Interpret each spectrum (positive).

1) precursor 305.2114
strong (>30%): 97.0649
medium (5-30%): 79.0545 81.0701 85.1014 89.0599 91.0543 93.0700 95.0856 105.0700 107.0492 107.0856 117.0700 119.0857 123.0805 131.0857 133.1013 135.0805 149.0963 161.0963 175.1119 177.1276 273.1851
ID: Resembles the [M+H]+ spectrum of 4-Androsten-11beta-ol-3,17-dione (CC12CC(O)C3C(CC=C4CC(=O)CCC43C)C1CCC2=O, m/z 303.1955); the precursor differs by +H2. That gives C19H28O3 ([M+H]+). The scaffold is a hypothesis. RT 631 s.
Peak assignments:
79.0545: C6H7+
81.0701: C6H9+
91.0543: C7H7+
93.0700: C7H9+
95.0856: C7H11+
97.0649: C6H9O+
105.0700: C8H9+
107.0492: C7H7O+
107.0856: C8H11+
117.0700: C9H9+
119.0857: C9H11+
123.0805: C8H11O+
131.0857: C10H11+
133.1013: C10H13+
135.0805: C9H11O+
149.0963: C10H13O+
161.0963: C11H13O+
175.1119: C12H15O+

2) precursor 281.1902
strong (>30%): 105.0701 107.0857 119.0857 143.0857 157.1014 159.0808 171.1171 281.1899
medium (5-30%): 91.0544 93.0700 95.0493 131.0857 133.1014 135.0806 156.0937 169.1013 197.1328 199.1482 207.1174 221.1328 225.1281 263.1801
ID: Ion formula C20H25O+; adduct and structure open. Confidence 1.00. RT 641 s.
Peak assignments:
91.0544: C7H7+
93.0700: C7H9+
95.0493: C6H7O+
105.0701: C8H9+
107.0857: C8H11+
119.0857: C9H11+
131.0857: C10H11+
133.1014: C10H13+
135.0806: C9H11O+
143.0857: C11H11+
156.0937: C12H12+•
157.1014: C12H13+
159.0808: C11H11O+
169.1013: C13H13+
171.1171: C13H15+
197.1328: C15H17+ loss of C5H8O
199.1482: C15H19+ loss of C5H6O
207.1174: C16H15+ loss of C4H10O
221.1328: C17H17+ loss of C3H8O
225.1281: C16H17O+ loss of C4H8
263.1801: C20H23+ loss of H2O
281.1899: C20H25O+ (precursor)

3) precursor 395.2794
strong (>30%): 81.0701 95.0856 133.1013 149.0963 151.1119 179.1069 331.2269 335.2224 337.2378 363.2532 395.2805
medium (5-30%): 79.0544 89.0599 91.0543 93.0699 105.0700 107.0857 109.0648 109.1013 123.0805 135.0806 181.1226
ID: Ion formula C23H39O5+; adduct and structure open. Confidence 0.97. RT 650 s.
Peak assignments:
79.0544: C6H7+
81.0701: C6H9+
91.0543: C7H7+
93.0699: C7H9+
95.0856: C7H11+
105.0700: C8H9+
107.0857: C8H11+
109.0648: C7H9O+
109.1013: C8H13+
123.0805: C8H11O+
133.1013: C10H13+
135.0806: C9H11O+
149.0963: C10H13O+
151.1119: C10H15O+
179.1069: C11H15O2+
181.1226: C11H17O2+
331.2269: C21H31O3+ loss of C2H8O2
335.2224: C20H31O4+ loss of C3H8O
337.2378: C20H33O4+ loss of C3H6O
363.2532: C22H35O4+ loss of CH4O
395.2805: C23H39O5+ (precursor)

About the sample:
Source given for the study: Ocean Environmental Samples
Acquired on: Q Exactive
Method: Q Exactive
Dataset: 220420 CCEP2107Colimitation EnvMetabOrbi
Keywords: Ocean
MassIVE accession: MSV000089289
